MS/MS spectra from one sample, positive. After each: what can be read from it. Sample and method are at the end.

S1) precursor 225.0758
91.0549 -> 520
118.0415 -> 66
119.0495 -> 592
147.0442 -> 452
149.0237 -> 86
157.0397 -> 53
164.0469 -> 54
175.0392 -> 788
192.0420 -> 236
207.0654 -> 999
[M+H]+, C11H12O5, c1(OC)cc(C=CC(=O)O)cc(OC)c1O, Sinapic acid [level 2]. Energy setting: 27.5.
Annotated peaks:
- 207.0654 C11H11O4+
- 192.0420 C10H8O4+•
- 175.0392 C10H7O3+
- 149.0237 C8H5O3+
- 147.0442 C9H7O2+ coumaroyl acylium
- 119.0495 C8H7O+
- 91.0549 C7H7+ benzyl/tropylium

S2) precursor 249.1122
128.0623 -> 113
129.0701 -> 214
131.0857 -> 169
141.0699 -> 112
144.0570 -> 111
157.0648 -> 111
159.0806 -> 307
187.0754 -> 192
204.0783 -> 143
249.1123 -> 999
The ion is C14H17O4+. Energy setting: 27.5.
Annotated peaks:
- 249.1123 C14H17O4+ (precursor)
- 204.0783 C12H12O3+•
- 187.0754 C12H11O2+
- 159.0806 C11H11O+
- 157.0648 C11H9O+
- 144.0570 C10H8O+•
- 141.0699 C11H9+
- 131.0857 C10H11+
- 129.0701 C10H9+
- 128.0623 C10H8+•

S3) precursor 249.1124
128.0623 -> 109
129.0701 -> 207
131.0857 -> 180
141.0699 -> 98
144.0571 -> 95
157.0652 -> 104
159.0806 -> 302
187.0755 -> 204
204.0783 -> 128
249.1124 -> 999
The ion is C14H17O4+. Energy setting: 27.5.
Annotated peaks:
- 249.1124 C14H17O4+ (precursor)
- 204.0783 C12H12O3+•
- 187.0755 C12H11O2+
- 159.0806 C11H11O+
- 157.0652 C11H9O+
- 144.0571 C10H8O+•
- 141.0699 C11H9+
- 131.0857 C10H11+
- 129.0701 C10H9+
- 128.0623 C10H8+•

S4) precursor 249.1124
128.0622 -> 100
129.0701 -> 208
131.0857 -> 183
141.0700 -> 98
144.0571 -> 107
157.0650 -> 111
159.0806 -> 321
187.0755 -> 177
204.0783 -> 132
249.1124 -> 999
The ion is C14H17O4+. Energy setting: 27.5.
Annotated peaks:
- 249.1124 C14H17O4+ (precursor)
- 204.0783 C12H12O3+•
- 187.0755 C12H11O2+
- 159.0806 C11H11O+
- 157.0650 C11H9O+
- 144.0571 C10H8O+•
- 141.0700 C11H9+
- 131.0857 C10H11+
- 129.0701 C10H9+
- 128.0622 C10H8+•

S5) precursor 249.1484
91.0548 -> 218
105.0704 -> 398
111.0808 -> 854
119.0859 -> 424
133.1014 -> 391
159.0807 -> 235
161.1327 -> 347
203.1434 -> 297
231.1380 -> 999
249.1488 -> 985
The ion is C15H21O3+. Energy setting: 27.5.
Annotated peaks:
- 249.1488 C15H21O3+ (precursor)
- 231.1380 C15H19O2+
- 203.1434 C14H19O+
- 161.1327 C12H17+
- 159.0807 C11H11O+
- 133.1014 C10H13+
- 119.0859 C9H11+
- 111.0808 C7H11O+
- 105.0704 C8H9+
- 91.0548 C7H7+

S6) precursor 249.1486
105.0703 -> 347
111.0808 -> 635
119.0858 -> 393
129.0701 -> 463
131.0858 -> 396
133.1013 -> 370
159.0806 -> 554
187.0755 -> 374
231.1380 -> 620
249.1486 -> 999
The ion is C15H21O3+. Energy setting: 27.5.
Annotated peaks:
- 249.1486 C15H21O3+ (precursor)
- 231.1380 C15H19O2+
- 187.0755 C12H11O2+
- 159.0806 C11H11O+
- 133.1013 C10H13+
- 131.0858 C10H11+
- 129.0701 C10H9+
- 119.0858 C9H11+
- 111.0808 C7H11O+
- 105.0703 C8H9+

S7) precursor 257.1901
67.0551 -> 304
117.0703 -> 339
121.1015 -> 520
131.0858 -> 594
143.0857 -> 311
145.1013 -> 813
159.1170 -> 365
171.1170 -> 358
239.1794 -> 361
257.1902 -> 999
The ion is C18H25O+. Energy setting: 27.5.
Annotated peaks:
- 257.1902 C18H25O+ (precursor)
- 239.1794 C18H23+
- 171.1170 C13H15+
- 159.1170 C12H15+
- 145.1013 C11H13+
- 143.0857 C11H11+
- 131.0858 C10H11+
- 121.1015 C9H13+
- 117.0703 C9H9+
- 67.0551 C5H7+

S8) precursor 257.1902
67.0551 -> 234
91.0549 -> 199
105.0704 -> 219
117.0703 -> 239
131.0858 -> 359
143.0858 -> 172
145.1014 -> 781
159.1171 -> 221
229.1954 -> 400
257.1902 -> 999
The ion is C18H25O+. Energy setting: 27.5.
Annotated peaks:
- 257.1902 C18H25O+ (precursor)
- 229.1954 C17H25+
- 159.1171 C12H15+
- 145.1014 C11H13+
- 143.0858 C11H11+
- 131.0858 C10H11+
- 117.0703 C9H9+
- 105.0704 C8H9+
- 91.0549 C7H7+
- 67.0551 C5H7+

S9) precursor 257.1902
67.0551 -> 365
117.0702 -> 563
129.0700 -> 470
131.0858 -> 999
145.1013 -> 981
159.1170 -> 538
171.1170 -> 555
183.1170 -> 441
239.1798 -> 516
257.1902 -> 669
The ion is C18H25O+. Energy setting: 27.5.
Annotated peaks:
- 257.1902 C18H25O+ (precursor)
- 239.1798 C18H23+
- 183.1170 C14H15+
- 171.1170 C13H15+
- 159.1170 C12H15+
- 145.1013 C11H13+
- 131.0858 C10H11+
- 129.0700 C10H9+
- 117.0702 C9H9+
- 67.0551 C5H7+

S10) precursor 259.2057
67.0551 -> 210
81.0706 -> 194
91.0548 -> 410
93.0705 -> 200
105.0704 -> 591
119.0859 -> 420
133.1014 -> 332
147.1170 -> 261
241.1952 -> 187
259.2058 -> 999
The ion is C18H27O+. Energy setting: 27.5.
Annotated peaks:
- 259.2058 C18H27O+ (precursor)
- 241.1952 C18H25+
- 147.1170 C11H15+
- 133.1014 C10H13+
- 119.0859 C9H11+
- 105.0704 C8H9+
- 93.0705 C7H9+
- 91.0548 C7H7+
- 81.0706 C6H9+
- 67.0551 C5H7+

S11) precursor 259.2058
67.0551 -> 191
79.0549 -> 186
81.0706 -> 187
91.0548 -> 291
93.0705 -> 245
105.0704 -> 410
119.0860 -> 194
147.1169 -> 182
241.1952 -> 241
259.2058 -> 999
The ion is C18H27O+. Likely class: Fatty Acyls. Energy setting: 27.5.
Annotated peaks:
- 259.2058 C18H27O+ (precursor)
- 241.1952 C18H25+
- 147.1169 C11H15+
- 119.0860 C9H11+
- 105.0704 C8H9+
- 93.0705 C7H9+
- 91.0548 C7H7+
- 81.0706 C6H9+
- 79.0549 C6H7+
- 67.0551 C5H7+

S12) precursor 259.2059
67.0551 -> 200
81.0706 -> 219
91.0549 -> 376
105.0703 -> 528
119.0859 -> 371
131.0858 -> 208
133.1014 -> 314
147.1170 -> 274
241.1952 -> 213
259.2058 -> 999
The ion is C18H27O+. Energy setting: 27.5.
Annotated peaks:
- 259.2058 C18H27O+ (precursor)
- 241.1952 C18H25+
- 147.1170 C11H15+
- 133.1014 C10H13+
- 131.0858 C10H11+
- 119.0859 C9H11+
- 105.0703 C8H9+
- 91.0549 C7H7+
- 81.0706 C6H9+
- 67.0551 C5H7+

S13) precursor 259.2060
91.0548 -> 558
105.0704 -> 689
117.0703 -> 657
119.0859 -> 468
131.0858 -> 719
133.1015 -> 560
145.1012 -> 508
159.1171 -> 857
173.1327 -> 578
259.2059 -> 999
The ion is C18H27O+. Likely class: Fatty Acyls. Energy setting: 27.5.
Annotated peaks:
- 259.2059 C18H27O+ (precursor)
- 173.1327 C13H17+
- 159.1171 C12H15+
- 145.1012 C11H13+
- 133.1015 C10H13+
- 131.0858 C10H11+
- 119.0859 C9H11+
- 117.0703 C9H9+
- 105.0704 C8H9+
- 91.0548 C7H7+

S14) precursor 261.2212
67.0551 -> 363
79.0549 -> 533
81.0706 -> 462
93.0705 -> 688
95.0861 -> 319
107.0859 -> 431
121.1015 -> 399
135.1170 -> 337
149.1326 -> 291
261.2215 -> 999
The ion is C18H29O+. Energy setting: 27.5.
Annotated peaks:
- 261.2215 C18H29O+ (precursor)
- 149.1326 C11H17+
- 135.1170 C10H15+
- 121.1015 C9H13+
- 107.0859 C8H11+
- 95.0861 C7H11+
- 93.0705 C7H9+
- 81.0706 C6H9+
- 79.0549 C6H7+
- 67.0551 C5H7+

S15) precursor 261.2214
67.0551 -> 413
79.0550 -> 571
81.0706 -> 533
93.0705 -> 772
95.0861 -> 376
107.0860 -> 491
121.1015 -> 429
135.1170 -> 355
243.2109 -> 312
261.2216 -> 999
The ion is C18H29O+. Energy setting: 27.5.
Annotated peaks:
- 261.2216 C18H29O+ (precursor)
- 243.2109 C18H27+
- 135.1170 C10H15+
- 121.1015 C9H13+
- 107.0860 C8H11+
- 95.0861 C7H11+
- 93.0705 C7H9+
- 81.0706 C6H9+
- 79.0550 C6H7+
- 67.0551 C5H7+

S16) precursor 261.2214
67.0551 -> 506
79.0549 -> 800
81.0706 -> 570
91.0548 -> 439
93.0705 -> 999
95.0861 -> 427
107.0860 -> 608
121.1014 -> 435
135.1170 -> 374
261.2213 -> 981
The ion is C18H29O+. Energy setting: 27.5.
Annotated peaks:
- 261.2213 C18H29O+ (precursor)
- 135.1170 C10H15+
- 121.1014 C9H13+
- 107.0860 C8H11+
- 95.0861 C7H11+
- 93.0705 C7H9+
- 91.0548 C7H7+
- 81.0706 C6H9+
- 79.0549 C6H7+
- 67.0551 C5H7+

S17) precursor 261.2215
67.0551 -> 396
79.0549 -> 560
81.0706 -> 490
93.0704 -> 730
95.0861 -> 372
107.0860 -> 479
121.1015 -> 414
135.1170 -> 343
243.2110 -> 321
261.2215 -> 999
The ion is C18H29O+. Energy setting: 27.5.
Annotated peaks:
- 261.2215 C18H29O+ (precursor)
- 243.2110 C18H27+
- 135.1170 C10H15+
- 121.1015 C9H13+
- 107.0860 C8H11+
- 95.0861 C7H11+
- 93.0704 C7H9+
- 81.0706 C6H9+
- 79.0549 C6H7+
- 67.0551 C5H7+

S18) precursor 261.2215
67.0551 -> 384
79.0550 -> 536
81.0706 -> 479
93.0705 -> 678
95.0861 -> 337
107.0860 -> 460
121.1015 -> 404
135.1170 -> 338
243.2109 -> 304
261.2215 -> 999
The ion is C18H29O+. Energy setting: 27.5.
Annotated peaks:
- 261.2215 C18H29O+ (precursor)
- 243.2109 C18H27+
- 135.1170 C10H15+
- 121.1015 C9H13+
- 107.0860 C8H11+
- 95.0861 C7H11+
- 93.0705 C7H9+
- 81.0706 C6H9+
- 79.0550 C6H7+
- 67.0551 C5H7+

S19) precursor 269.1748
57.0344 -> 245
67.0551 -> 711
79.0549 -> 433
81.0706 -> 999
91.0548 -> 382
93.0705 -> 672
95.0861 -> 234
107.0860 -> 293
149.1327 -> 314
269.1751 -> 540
The ion is C15H25O4+. Energy setting: 27.5.
Annotated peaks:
- 269.1751 C15H25O4+ (precursor)
- 149.1327 C11H17+
- 107.0860 C8H11+
- 95.0861 C7H11+
- 93.0705 C7H9+
- 91.0548 C7H7+
- 81.0706 C6H9+
- 79.0549 C6H7+
- 67.0551 C5H7+
- 57.0344 C3H5O+

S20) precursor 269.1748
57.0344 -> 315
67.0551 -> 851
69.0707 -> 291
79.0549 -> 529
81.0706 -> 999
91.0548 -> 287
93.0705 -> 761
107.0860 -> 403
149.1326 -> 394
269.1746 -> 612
The ion is C15H25O4+. Energy setting: 27.5.
Annotated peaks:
- 269.1746 C15H25O4+ (precursor)
- 149.1326 C11H17+
- 107.0860 C8H11+
- 93.0705 C7H9+
- 91.0548 C7H7+
- 81.0706 C6H9+
- 79.0549 C6H7+
- 69.0707 C5H9+
- 67.0551 C5H7+
- 57.0344 C3H5O+

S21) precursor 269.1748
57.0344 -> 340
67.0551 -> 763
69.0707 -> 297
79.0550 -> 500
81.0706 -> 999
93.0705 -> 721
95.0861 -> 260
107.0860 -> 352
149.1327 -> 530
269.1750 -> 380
The ion is C15H25O4+. Energy setting: 27.5.
Annotated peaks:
- 269.1750 C15H25O4+ (precursor)
- 149.1327 C11H17+
- 107.0860 C8H11+
- 95.0861 C7H11+
- 93.0705 C7H9+
- 81.0706 C6H9+
- 79.0550 C6H7+
- 69.0707 C5H9+
- 67.0551 C5H7+
- 57.0344 C3H5O+

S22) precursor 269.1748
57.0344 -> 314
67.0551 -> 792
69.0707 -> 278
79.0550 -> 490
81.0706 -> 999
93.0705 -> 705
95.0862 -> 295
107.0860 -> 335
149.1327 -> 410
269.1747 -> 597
The ion is C15H25O4+. Energy setting: 27.5.
Annotated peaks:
- 269.1747 C15H25O4+ (precursor)
- 149.1327 C11H17+
- 107.0860 C8H11+
- 95.0862 C7H11+
- 93.0705 C7H9+
- 81.0706 C6H9+
- 79.0550 C6H7+
- 69.0707 C5H9+
- 67.0551 C5H7+
- 57.0344 C3H5O+

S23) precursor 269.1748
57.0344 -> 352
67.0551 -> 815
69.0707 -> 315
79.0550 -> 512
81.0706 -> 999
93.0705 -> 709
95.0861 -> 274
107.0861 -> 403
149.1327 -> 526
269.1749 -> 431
The ion is C15H25O4+. Energy setting: 27.5.
Annotated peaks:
- 269.1749 C15H25O4+ (precursor)
- 149.1327 C11H17+
- 107.0861 C8H11+
- 95.0861 C7H11+
- 93.0705 C7H9+
- 81.0706 C6H9+
- 79.0550 C6H7+
- 69.0707 C5H9+
- 67.0551 C5H7+
- 57.0344 C3H5O+

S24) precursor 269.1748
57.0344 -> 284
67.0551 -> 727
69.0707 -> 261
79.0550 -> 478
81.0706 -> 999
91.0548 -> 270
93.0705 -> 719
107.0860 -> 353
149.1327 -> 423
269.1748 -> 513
The ion is C15H25O4+. Energy setting: 27.5.
Annotated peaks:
- 269.1748 C15H25O4+ (precursor)
- 149.1327 C11H17+
- 107.0860 C8H11+
- 93.0705 C7H9+
- 91.0548 C7H7+
- 81.0706 C6H9+
- 79.0550 C6H7+
- 69.0707 C5H9+
- 67.0551 C5H7+
- 57.0344 C3H5O+

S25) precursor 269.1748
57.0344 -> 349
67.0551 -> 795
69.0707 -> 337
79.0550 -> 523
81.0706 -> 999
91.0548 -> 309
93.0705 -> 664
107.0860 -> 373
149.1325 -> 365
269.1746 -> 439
The ion is C15H25O4+. Energy setting: 27.5.
Annotated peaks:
- 269.1746 C15H25O4+ (precursor)
- 149.1325 C11H17+
- 107.0860 C8H11+
- 93.0705 C7H9+
- 91.0548 C7H7+
- 81.0706 C6H9+
- 79.0550 C6H7+
- 69.0707 C5H9+
- 67.0551 C5H7+
- 57.0344 C3H5O+

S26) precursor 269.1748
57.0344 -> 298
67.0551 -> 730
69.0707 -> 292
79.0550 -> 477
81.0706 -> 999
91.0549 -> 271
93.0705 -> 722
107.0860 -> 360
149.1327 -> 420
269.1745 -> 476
The ion is C15H25O4+. Energy setting: 27.5.
Annotated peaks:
- 269.1745 C15H25O4+ (precursor)
- 149.1327 C11H17+
- 107.0860 C8H11+
- 93.0705 C7H9+
- 91.0549 C7H7+
- 81.0706 C6H9+
- 79.0550 C6H7+
- 69.0707 C5H9+
- 67.0551 C5H7+
- 57.0344 C3H5O+

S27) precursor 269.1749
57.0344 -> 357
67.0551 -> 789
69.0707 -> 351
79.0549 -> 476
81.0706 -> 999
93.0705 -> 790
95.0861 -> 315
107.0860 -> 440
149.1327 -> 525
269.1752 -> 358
The ion is C15H25O4+. Energy setting: 27.5.
Annotated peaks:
- 269.1752 C15H25O4+ (precursor)
- 149.1327 C11H17+
- 107.0860 C8H11+
- 95.0861 C7H11+
- 93.0705 C7H9+
- 81.0706 C6H9+
- 79.0549 C6H7+
- 69.0707 C5H9+
- 67.0551 C5H7+
- 57.0344 C3H5O+

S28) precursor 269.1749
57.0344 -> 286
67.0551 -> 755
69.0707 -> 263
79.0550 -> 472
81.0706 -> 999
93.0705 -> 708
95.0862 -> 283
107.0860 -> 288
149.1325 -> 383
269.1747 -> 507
The ion is C15H25O4+. Energy setting: 27.5.
Annotated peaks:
- 269.1747 C15H25O4+ (precursor)
- 149.1325 C11H17+
- 107.0860 C8H11+
- 95.0862 C7H11+
- 93.0705 C7H9+
- 81.0706 C6H9+
- 79.0550 C6H7+
- 69.0707 C5H9+
- 67.0551 C5H7+
- 57.0344 C3H5O+

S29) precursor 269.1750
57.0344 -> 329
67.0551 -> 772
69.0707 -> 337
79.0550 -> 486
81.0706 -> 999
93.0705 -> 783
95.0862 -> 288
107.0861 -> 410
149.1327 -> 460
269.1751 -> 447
The ion is C15H25O4+. Energy setting: 27.5.
Annotated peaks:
- 269.1751 C15H25O4+ (precursor)
- 149.1327 C11H17+
- 107.0861 C8H11+
- 95.0862 C7H11+
- 93.0705 C7H9+
- 81.0706 C6H9+
- 79.0550 C6H7+
- 69.0707 C5H9+
- 67.0551 C5H7+
- 57.0344 C3H5O+

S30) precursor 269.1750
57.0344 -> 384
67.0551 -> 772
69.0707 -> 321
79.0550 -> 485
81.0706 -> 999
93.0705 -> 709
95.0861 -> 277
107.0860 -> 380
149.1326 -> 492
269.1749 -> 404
The ion is C15H25O4+. Energy setting: 27.5.
Annotated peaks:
- 269.1749 C15H25O4+ (precursor)
- 149.1326 C11H17+
- 107.0860 C8H11+
- 95.0861 C7H11+
- 93.0705 C7H9+
- 81.0706 C6H9+
- 79.0550 C6H7+
- 69.0707 C5H9+
- 67.0551 C5H7+
- 57.0344 C3H5O+

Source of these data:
Organism listed for the study: Phyllostachys edulis
MS platform: Q Exactive
Data set: Reference metabolome of Phyllostachys edulis, several tissues, redundant spectra removed
